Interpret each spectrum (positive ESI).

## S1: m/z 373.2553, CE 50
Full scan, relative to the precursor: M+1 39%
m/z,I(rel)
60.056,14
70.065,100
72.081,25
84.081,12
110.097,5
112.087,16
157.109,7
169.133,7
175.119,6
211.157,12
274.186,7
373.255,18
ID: Ion C16H33N6O4+, likely [M+H]+ of C16H32N6O4; structure open. Eluted at 9.7 min.
Structure candidates for C16H32N6O4 [M+H]+, most likely first: Arg-Val-Val, CC(C)C(NC(=O)C(NC(=O)C(N)CCCN=C(N)N)C(C)C)C(=O)O 50%; other 50%
Annotated peaks: 70.065 C4H8N+; 72.081 C4H10N+; 84.081 C5H10N+; 110.097 C7H12N+; 112.087 C5H10N3+; 157.109 C6H13N4O+; 169.133 C9H17N2O+; 175.119 C6H15N4O2+; 373.255 precursor

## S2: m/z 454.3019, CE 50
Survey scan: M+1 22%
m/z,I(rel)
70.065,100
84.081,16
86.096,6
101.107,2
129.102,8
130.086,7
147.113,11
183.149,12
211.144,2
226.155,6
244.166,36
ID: The ion is C22H40N5O5+. Class: Polypeptides. Eluted at 9.6 min.
Annotated peaks: 70.065 C4H8N+; 84.081 C5H10N+; 86.096 C5H12N+; 129.102 C6H13N2O+; 130.086 C6H12NO2+; 147.113 C6H15N2O2+; 183.149 C10H19N2O+; 226.155 C11H20N3O2+; 244.166 C11H22N3O3+

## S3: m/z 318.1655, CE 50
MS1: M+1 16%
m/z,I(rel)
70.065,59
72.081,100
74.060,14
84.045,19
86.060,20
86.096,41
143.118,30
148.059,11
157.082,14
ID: Ion C13H24N3O6+, likely [M+H]+ of C13H23N3O6; structure open. Eluted at 9.6 min.
Structure candidates for C13H23N3O6 [M+H]+, most likely first: Val-Ala-Glu, CC(NC(=O)C(N)C(C)C)C(=O)NC(CCC(=O)O)C(=O)O 15%; Ala-Val-Glu, CC(N)C(=O)NC(C(=O)NC(CCC(=O)O)C(=O)O)C(C)C 5%; other 80%
Annotated peaks: 70.065 C4H8N+; 72.081 C4H10N+; 74.060 C3H8NO+; 84.045 C4H6NO+; 86.060 C4H8NO+; 86.096 C5H12N+; 143.118 C7H15N2O+; 148.059 C5H10NO4+

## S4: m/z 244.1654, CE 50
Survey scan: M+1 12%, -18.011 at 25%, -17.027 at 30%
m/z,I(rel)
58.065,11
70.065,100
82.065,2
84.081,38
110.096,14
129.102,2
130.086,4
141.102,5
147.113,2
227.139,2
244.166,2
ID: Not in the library, but it fragments like alanylprolyllysine (CC(N)C(=O)N1CCCC1C(=O)NC(CCCCN)C(=O)O) offset by -71.0371 = -C3H5NO. That gives C11H21N3O3 ([M+H]+). The link is tentative. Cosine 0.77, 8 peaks. Possibly an in-source product of S2. Eluted at 9.6 min.
Annotated peaks: 58.065 C3H8N+; 70.065 C4H8N+; 84.081 C5H10N+; 129.102 C6H13N2O+; 130.086 C6H12NO2+; 141.102 C7H13N2O+; 147.113 C6H15N2O2+ (loss of C5H7NO); 227.139 C11H19N2O3+ (loss of NH3); 244.166 precursor

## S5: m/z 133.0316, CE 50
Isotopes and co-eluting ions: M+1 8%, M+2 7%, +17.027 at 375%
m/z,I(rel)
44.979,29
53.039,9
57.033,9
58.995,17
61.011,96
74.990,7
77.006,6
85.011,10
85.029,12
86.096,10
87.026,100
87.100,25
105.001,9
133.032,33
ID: The ion is C5H9O2S+. Eluted at 9.7 min.
Annotated peaks: 44.979 CHS+ (loss of C4H8O2); 53.039 C4H5+ (loss of CH4O2S); 57.033 C3H5O+ (loss of C2H4OS); 58.995 C2H3S+ (loss of C3H6O2); 61.011 C2H5S+ (loss of C3H4O2); 74.990 C2H3OS+ (loss of C3H6O); 77.006 C2H5OS+ (loss of C3H4O); 85.011 C4H5S+ (loss of CH4O2); 85.029 C4H5O2+ (loss of CH4S); 87.026 C4H7S+ (loss of CH2O2); 105.001 C3H5O2S+ (loss of C2H4); 133.032 precursor

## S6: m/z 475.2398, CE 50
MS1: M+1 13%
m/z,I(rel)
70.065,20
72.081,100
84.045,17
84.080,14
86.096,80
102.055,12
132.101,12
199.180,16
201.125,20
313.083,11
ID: Ion C20H35N4O9+, likely [M+H]+ of C20H34N4O9; structure open. Eluted at 9.6 min.
Annotated peaks: 70.065 C4H8N+; 72.081 C4H10N+; 84.045 C4H6NO+; 84.080 C5H10N+; 86.096 C5H12N+; 102.055 C4H8NO2+; 132.101 C6H14NO2+; 199.180 C11H23N2O+

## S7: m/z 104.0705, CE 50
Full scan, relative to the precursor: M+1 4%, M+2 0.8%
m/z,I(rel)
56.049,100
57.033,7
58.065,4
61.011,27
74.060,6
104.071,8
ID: The ion is C4H10NO2+. Eluted at 9.6 min.
Annotated peaks: 56.049 C3H6N+ (loss of CH4O2); 57.033 C3H5O+ (loss of CH5NO); 58.065 C3H8N+ (loss of CH2O2); 74.060 C3H8NO+ (loss of CH2O); 104.071 precursor

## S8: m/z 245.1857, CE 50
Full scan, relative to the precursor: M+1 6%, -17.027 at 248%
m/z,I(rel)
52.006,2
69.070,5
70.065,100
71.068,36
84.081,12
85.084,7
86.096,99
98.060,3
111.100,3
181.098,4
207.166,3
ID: Ion C12H25N2O3+, likely [M+H]+ of C12H24N2O3; structure open. Eluted at 9.6 min.
Annotated peaks: 69.070 C5H9+; 70.065 C4H8N+; 84.081 C5H10N+; 86.096 C5H12N+

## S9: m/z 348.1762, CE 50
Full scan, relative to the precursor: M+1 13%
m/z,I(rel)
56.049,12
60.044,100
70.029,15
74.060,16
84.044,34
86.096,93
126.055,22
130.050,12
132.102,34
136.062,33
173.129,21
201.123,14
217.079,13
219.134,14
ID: Ion C14H26N3O7+, likely [M+H]+ of C14H25N3O7; structure open. Eluted at 9.6 min.
Annotated peaks: 56.049 C3H6N+; 60.044 C2H6NO+; 70.029 C3H4NO+; 74.060 C3H8NO+; 84.044 C4H6NO+; 86.096 C5H12N+; 126.055 C6H8NO2+; 130.050 C5H8NO3+; 132.102 C6H14NO2+; 173.129 C8H17N2O2+; 201.123 C9H17N2O3+; 219.134 C9H19N2O4+

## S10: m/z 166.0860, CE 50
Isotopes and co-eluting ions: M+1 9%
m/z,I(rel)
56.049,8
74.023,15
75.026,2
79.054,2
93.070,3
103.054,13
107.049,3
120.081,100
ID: C9H11NO2, seen as [M+H]+. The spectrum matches Phenylalanine, NC(Cc1ccccc1)C(=O)O (MSI level 2). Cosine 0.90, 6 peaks. Eluted at 9.7 min.
Annotated peaks: 79.054 C6H7+ (loss of C3H5NO2); 93.070 C7H9+ (loss of C2H3NO2); 103.054 C8H7+ (loss of CH5NO2); 107.049 C7H7O+ (loss of C2H5NO); 120.081 C8H10N+ (loss of CH2O2)

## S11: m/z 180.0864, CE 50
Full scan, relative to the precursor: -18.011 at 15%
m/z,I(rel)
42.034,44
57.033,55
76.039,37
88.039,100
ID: Ion C6H14NO5+, likely [M+H]+ of C6H13NO5; structure open. Eluted at 9.7 min.
Structure candidates for C6H13NO5 [M+H]+, most likely first: 2-amino-3-(2,3-dihydroxypropoxy)propanoic acid, NC(COCC(O)CO)C(=O)O 48%; Tricine, O=C(O)CNC(CO)(CO)CO 7%; other 45%
Annotated peaks: 42.034 C2H4N+; 57.033 C3H5O+; 76.039 C2H6NO2+; 88.039 C3H6NO2+ (loss of C3H8O3)

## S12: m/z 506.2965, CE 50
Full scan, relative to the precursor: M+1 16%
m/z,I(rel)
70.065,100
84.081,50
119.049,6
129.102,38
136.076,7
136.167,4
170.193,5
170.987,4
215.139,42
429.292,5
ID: Ion C25H40N5O6+, likely [M+H]+ of C25H39N5O6; structure open. Eluted at 9.7 min.
Structure candidates for C25H39N5O6 [M+H]+, most likely first: CC(C)C(NC(=O)C1CCCN1C(=O)C(Cc1ccc(O)cc1)NC(=O)C(N)CCCCN)C(=O)O (in silico) 10%; CC(C)C(NC(=O)C1CCCN1C(=O)C(CCCCN)NC(=O)C(N)Cc1ccc(O)cc1)C(=O)O (in silico) 6%; other 84%
Annotated peaks: 70.065 C4H8N+; 84.081 C5H10N+; 119.049 C8H7O+; 129.102 C6H13N2O+; 136.076 C8H10NO+; 215.139 C10H19N2O3+

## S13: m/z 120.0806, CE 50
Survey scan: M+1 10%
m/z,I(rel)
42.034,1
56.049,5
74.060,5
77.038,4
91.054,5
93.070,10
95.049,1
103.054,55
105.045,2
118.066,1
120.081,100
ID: The ion is C8H10N+. Possibly formed in the source. Eluted at 9.7 min.
Annotated peaks: 56.049 C3H6N+ (loss of C5H4); 77.038 C6H5+ (loss of C2H5N); 91.054 C7H7+ (loss of CH3N); 93.070 C7H9+ (loss of HCN); 103.054 C8H7+ (loss of NH3); 120.081 precursor

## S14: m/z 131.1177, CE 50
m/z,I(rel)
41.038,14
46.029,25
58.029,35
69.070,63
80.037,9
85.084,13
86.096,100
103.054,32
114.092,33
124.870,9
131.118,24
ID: Ion C6H15N2O+, likely [M+H]+ of C6H14N2O; structure open. Class: Carboxylic acids and derivatives. Eluted at 9.7 min.
Structure candidates for C6H14N2O [M+H]+, most likely first: N-(5-aminopentyl)formamide, NCCCCCNC=O 45%; other 55%
Annotated peaks: 41.038 C3H5+ (loss of C3H10N2O); 46.029 CH4NO+ (loss of C5H11N); 58.029 C2H4NO+ (loss of C4H11N); 69.070 C5H9+ (loss of CH6N2O); 86.096 C5H12N+ (loss of CH3NO); 114.092 C6H12NO+ (loss of NH3); 131.118 precursor

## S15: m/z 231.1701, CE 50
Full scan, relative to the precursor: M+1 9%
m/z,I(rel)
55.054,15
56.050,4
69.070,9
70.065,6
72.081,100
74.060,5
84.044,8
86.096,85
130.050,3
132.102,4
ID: Ion C11H23N2O3+, likely [M+H]+ of C11H22N2O3; structure open. Class: Carboxylic acids and derivatives. Eluted at 9.6 min.
Annotated peaks: 55.054 C4H7+; 56.050 C3H6N+; 69.070 C5H9+; 70.065 C4H8N+; 72.081 C4H10N+; 74.060 C3H8NO+; 84.044 C4H6NO+; 86.096 C5H12N+

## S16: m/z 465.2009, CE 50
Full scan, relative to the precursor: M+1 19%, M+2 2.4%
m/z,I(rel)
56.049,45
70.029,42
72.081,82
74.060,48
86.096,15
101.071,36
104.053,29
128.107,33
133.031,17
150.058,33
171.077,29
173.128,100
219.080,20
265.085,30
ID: Ion C18H33N4O8S+, likely [M+H]+ of C18H32N4O8S; structure open. Eluted at 9.6 min.
Structure candidates for C18H32N4O8S [M+H]+, most likely first: CSCCC(NC(=O)C(CC(=O)O)NC(=O)C(NC(=O)C(N)C(C)O)C(C)C)C(=O)O (in silico) 6%; CSCCC(NC(=O)CC(NC(=O)C(NC(=O)C(N)C(C)O)C(C)C)C(=O)O)C(=O)O (in silico) 5%; other 89%
Annotated peaks: 56.049 C3H6N+; 70.029 C3H4NO+; 72.081 C4H10N+; 74.060 C3H8NO+; 86.096 C5H12N+; 101.071 C4H9N2O+; 104.053 C4H10NS+; 128.107 C7H14NO+; 133.031 C5H9O2S+; 150.058 C5H12NO2S+; 171.077 C7H11N2O3+; 173.128 C8H17N2O2+; 265.085 C9H17N2O5S+

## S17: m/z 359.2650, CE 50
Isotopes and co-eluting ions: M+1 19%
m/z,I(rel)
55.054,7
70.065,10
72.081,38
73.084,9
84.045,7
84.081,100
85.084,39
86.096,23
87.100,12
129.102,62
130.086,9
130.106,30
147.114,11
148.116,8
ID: Ion C17H35N4O4+, likely [M+H]+ of C17H34N4O4; structure open. Eluted at 9.7 min.
Annotated peaks: 55.054 C4H7+; 70.065 C4H8N+; 72.081 C4H10N+; 84.045 C4H6NO+; 84.081 C5H10N+; 86.096 C5H12N+; 129.102 C6H13N2O+; 130.086 C6H12NO2+; 147.114 C6H15N2O2+

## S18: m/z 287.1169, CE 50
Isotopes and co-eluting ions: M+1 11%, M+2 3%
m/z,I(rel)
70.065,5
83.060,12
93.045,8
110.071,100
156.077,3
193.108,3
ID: Ion C11H19N4O3S+, likely [M+H]+ of C11H18N4O3S; structure open. Eluted at 9.6 min.
Structure candidates for C11H18N4O3S [M+H]+, most likely first: Histidylmethionine, CSCCC(NC(=O)C(N)Cc1c[nH]cn1)C(=O)O 30%; methionylhistidine, CSCCC(N)C(=O)NC(Cc1cnc[nH]1)C(=O)O 5%; other 65%
Annotated peaks: 70.065 C4H8N+; 83.060 C4H7N2+; 93.045 C5H5N2+; 110.071 C5H8N3+

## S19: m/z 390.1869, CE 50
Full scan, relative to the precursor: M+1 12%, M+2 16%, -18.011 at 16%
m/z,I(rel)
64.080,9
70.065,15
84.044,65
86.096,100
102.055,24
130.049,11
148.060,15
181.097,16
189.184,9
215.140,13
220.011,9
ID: Ion C16H28N3O8+, likely [M+H]+ of C16H27N3O8; structure open. Eluted at 9.6 min.
Structure candidates for C16H27N3O8 [M+H]+, most likely first: Leu-Glu-Glu, CC(C)CC(N)C(=O)NC(CCC(=O)O)C(=O)NC(CCC(=O)O)C(=O)O 12%; Ile-Glu-Glu, CCC(C)C(N)C(=O)NC(CCC(=O)O)C(=O)NC(CCC(=O)O)C(=O)O 10%; other 78%
Annotated peaks: 70.065 C4H8N+; 84.044 C4H6NO+; 86.096 C5H12N+; 102.055 C4H8NO2+; 130.049 C5H8NO3+; 148.060 C5H10NO4+; 181.097 C9H13N2O2+; 189.184 C11H25O2+

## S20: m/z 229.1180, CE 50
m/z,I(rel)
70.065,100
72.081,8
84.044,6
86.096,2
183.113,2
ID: Ion C10H17N2O4+, likely [M+H]+ of C10H16N2O4; structure open. Eluted at 9.6 min.
Annotated peaks: 70.065 C4H8N+; 72.081 C4H10N+; 84.044 C4H6NO+

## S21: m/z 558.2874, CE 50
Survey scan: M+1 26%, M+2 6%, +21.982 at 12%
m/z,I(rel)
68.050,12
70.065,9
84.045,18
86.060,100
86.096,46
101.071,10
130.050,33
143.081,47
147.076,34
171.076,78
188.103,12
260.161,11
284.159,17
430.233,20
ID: Ion C23H40N7O9+, likely [M+H]+ of C23H39N7O9; structure open. Eluted at 9.6 min.
Annotated peaks: 68.050 C4H6N+; 70.065 C4H8N+; 84.045 C4H6NO+; 86.060 C4H8NO+; 86.096 C5H12N+; 101.071 C4H9N2O+; 130.050 C5H8NO3+; 143.081 C6H11N2O2+; 147.076 C5H11N2O3+; 171.076 C7H11N2O3+; 188.103 C7H14N3O3+; 284.159 C13H22N3O4+; 430.233 C21H30N6O4+•

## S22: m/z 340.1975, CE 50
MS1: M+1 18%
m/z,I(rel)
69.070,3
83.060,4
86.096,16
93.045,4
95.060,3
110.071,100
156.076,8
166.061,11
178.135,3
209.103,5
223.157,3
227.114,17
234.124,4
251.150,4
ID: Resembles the [M+H]+ spectrum of Histidinyl-Isoleucine (CCC(C)C(NC(=O)C(N)Cc1c[nH]cn1)C(=O)O, m/z 269.1608); the precursor differs by +C3H5NO. Likely C15H25N5O4, observed as [M+H]+. The link is tentative. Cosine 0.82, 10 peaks. Eluted at 9.6 min.
Annotated peaks: 83.060 C4H7N2+; 86.096 C5H12N+; 93.045 C5H5N2+; 95.060 C5H7N2+; 110.071 C5H8N3+; 156.076 C6H10N3O2+; 166.061 C7H8N3O2+; 178.135 C10H16N3+; 209.103 C9H13N4O2+; 227.114 C9H15N4O3+; 251.150 C12H19N4O2+ (loss of C3H7NO2)

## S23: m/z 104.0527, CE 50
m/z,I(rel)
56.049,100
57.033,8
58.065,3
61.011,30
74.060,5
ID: The ion is C4H10NS+. Possibly formed in the source. Eluted at 9.7 min.
Annotated peaks: 56.049 C3H6N+ (loss of CH4S); 61.011 C2H5S+ (loss of C2H5N)

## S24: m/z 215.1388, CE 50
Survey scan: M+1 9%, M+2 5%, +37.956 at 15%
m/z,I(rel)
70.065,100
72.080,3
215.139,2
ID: The ion is C10H19N2O3+. Eluted at 9.6 min.
Annotated peaks: 70.065 C4H8N+; 215.139 precursor

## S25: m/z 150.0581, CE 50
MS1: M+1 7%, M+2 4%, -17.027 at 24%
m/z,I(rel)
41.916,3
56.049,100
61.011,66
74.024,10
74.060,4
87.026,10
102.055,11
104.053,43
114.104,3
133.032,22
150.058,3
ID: Methionine, C5H11NO2S, [M+H]+, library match (level 2). SMILES CSCCC(N)C(=O)O. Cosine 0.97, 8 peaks. Eluted at 9.7 min.
Annotated peaks: 56.049 C3H6N+ (loss of C2H6O2S); 61.011 C2H5S+ (loss of C3H7NO2); 74.024 C2H4NO2+ (loss of C3H8S); 74.060 C3H8NO+ (loss of C2H4OS); 87.026 C4H7S+ (loss of CH5NO2); 102.055 C4H8NO2+ (loss of CH4S); 104.053 C4H10NS+ (loss of CH2O2); 133.032 C5H9O2S+ (loss of NH3); 150.058 precursor

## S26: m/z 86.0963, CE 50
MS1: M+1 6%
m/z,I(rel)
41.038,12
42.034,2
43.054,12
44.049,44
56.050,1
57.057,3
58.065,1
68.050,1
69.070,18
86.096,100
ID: The ion is C5H12N+. Possibly formed in the source. Eluted at 9.7 min.
Annotated peaks: 41.038 C3H5+ (loss of C2H7N); 43.054 C3H7+ (loss of C2H5N); 44.049 C2H6N+ (loss of C3H6); 69.070 C5H9+ (loss of NH3); 86.096 precursor

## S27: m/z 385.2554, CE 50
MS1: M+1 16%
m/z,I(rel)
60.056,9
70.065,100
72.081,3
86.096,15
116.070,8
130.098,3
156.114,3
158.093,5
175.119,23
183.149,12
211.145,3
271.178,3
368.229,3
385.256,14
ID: Ion C17H33N6O4+, likely [M+H]+ of C17H32N6O4; structure open. Eluted at 9.6 min.
Structure candidates for C17H32N6O4 [M+H]+, most likely first: prolylisoleucylarginine, CCC(C)C(NC(=O)C1CCCN1)C(=O)NC(CCCN=C(N)N)C(=O)O 34%; Pro-Leu-Arg, CC(C)CC(NC(=O)C1CCCN1)C(=O)NC(CCCN=C(N)N)C(=O)O 5%; other 61%
Annotated peaks: 70.065 C4H8N+; 86.096 C5H12N+; 116.070 C5H10NO2+; 158.093 C6H12N3O2+; 175.119 C6H15N4O2+; 183.149 C10H19N2O+; 385.256 precursor

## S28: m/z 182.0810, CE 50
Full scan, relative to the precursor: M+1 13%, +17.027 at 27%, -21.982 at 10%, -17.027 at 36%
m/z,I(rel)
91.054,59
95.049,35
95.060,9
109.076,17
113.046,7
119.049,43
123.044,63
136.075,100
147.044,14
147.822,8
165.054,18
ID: Putatively Tyrosine (C9H11NO3, [M+H]+): NC(Cc1ccc(O)cc1)C(=O)O. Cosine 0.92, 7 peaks. Eluted at 9.7 min.
Annotated peaks: 91.054 C7H7+ (loss of C2H5NO3); 95.049 C6H7O+ (loss of C3H5NO2); 119.049 C8H7O+ (loss of CH5NO2); 123.044 C7H7O2+ (loss of C2H5NO); 136.075 C8H10NO+ (loss of CH2O2); 147.044 C9H7O2+ (loss of H2O + NH3); 165.054 C9H9O3+ (loss of NH3)

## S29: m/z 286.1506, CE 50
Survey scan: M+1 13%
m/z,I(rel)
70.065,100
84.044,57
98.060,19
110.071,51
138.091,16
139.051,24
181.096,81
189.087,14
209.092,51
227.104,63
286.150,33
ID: Ion C11H20N5O4+, likely [M+H]+ of C11H19N5O4; structure open. Eluted at 9.6 min.
Structure candidates for C11H19N5O4 [M+H]+, most likely first: cyclo(L-arginyl-glutamyl), N=C(N)NCCCC1NC(=O)C(CCC(=O)O)NC1=O 40%; NC(N)=NCCCC(NC(=O)C1CCC(=O)N1)C(=O)O 4%; other 56%
Annotated peaks: 70.065 C4H8N+; 84.044 C4H6NO+; 98.060 C5H8NO+; 110.071 C5H8N3+; 138.091 C8H12NO+; 139.051 C6H7N2O2+; 181.096 C9H13N2O2+; 189.087 C7H13N2O4+ (loss of C4H7N3); 209.092 C10H13N2O3+ (loss of CH7N3O); 286.150 precursor

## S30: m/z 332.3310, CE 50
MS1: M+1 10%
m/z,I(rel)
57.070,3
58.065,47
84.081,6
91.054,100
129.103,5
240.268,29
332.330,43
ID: [M]+ of C23H42N: Benzyl-dimethyl-tetradecylammonium, CCCCCCCCCCCCCC[N+](C)(C)Cc1ccccc1, or an isomer much like it. Eluted at 9.7 min.
Structure candidates for C23H42N [M]+, most likely first: Benzyl-dimethyl-tetradecylammonium, CCCCCCCCCCCCCC[N+](C)(C)Cc1ccccc1 97%; other 3%
Annotated peaks: 58.065 C3H8N+; 84.081 C5H10N+; 91.054 C7H7+; 240.268 C16H34N+ (loss of C7H8); 332.330 precursor

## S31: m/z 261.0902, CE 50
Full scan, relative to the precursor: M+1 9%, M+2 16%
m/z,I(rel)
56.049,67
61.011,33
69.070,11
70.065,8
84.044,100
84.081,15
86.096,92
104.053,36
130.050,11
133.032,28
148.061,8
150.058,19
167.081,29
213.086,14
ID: Ion C10H17N2O4S+, likely [M+H]+ of C10H16N2O4S; structure open. Class: Carboxylic acids and derivatives. Eluted at 9.6 min.
Structure candidates, most likely first: PyroGlu-Met, CSCCC(NC(=O)C1CCC(=O)N1)C(=O)O as [M+H]+ 16%; Glu-Met, CSCCC(NC(=O)C(N)CCC(=O)O)C(=O)O as [M+H-H2O]+ 8%; Met-Glu, CSCCC(N)C(=O)NC(CCC(=O)O)C(=O)O as [M+H-H2O]+ 5%; other 71%
Annotated peaks: 56.049 C3H6N+; 61.011 C2H5S+; 69.070 C5H9+; 70.065 C4H8N+; 84.044 C4H6NO+; 84.081 C5H10N+; 86.096 C5H12N+; 104.053 C4H10NS+; 130.050 C5H8NO3+; 133.032 C5H9O2S+; 148.061 C5H10NO4+; 150.058 C5H12NO2S+; 167.081 C8H11N2O2+ (loss of C2H6O2S); 213.086 C9H13N2O4+ (loss of CH4S)

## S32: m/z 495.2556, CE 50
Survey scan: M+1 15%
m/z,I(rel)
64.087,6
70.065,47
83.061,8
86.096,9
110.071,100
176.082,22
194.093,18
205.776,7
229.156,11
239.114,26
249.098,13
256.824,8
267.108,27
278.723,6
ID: Ion C22H35N6O7+, likely [M+H]+ of C22H34N6O7; structure open. Class: Polypeptides. Eluted at 9.6 min.
Annotated peaks: 70.065 C4H8N+; 83.061 C4H7N2+; 86.096 C5H12N+; 110.071 C5H8N3+; 176.082 C9H10N3O+; 194.093 C9H12N3O2+; 229.156 C14H19N3+•; 239.114 C10H15N4O3+; 249.098 C11H13N4O3+; 267.108 C11H15N4O4+

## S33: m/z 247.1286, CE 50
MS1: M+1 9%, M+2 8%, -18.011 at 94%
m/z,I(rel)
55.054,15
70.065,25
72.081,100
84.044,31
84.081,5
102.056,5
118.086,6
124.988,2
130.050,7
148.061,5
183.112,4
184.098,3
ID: Ion C10H19N2O5+, likely [M+H]+ of C10H18N2O5; structure open. Class: Carboxylic acids and derivatives. Eluted at 9.6 min.
Structure candidates for C10H18N2O5 [M+H]+, most likely first: gamma-glutamylvaline, CC(C)C(NC(=O)CCC(N)C(=O)O)C(=O)O 31%; H-glu-val-oh, CC(C)C(NC(=O)C(N)CCC(=O)O)C(=O)O 6%; 2-amino-5-[[(1S)-1-carboxybutyl]amino]-5-oxopentanoic acid, CCCC(NC(=O)CCC(N)C(=O)O)C(=O)O 5%; other 58%
Annotated peaks: 55.054 C4H7+; 70.065 C4H8N+; 72.081 C4H10N+; 84.044 C4H6NO+; 84.081 C5H10N+; 118.086 C5H12NO2+; 130.050 C5H8NO3+; 148.061 C5H10NO4+ (loss of C5H9NO); 183.112 C9H15N2O2+ (loss of CH2O2 + H2O)

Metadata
Species: Escherichia coli
MS platform: Thermo Orbitrap Exploris 240
This injection: time: 4 h; material: culture supernatant; treatment: untreated growth control; strain: clinical isolate
Project: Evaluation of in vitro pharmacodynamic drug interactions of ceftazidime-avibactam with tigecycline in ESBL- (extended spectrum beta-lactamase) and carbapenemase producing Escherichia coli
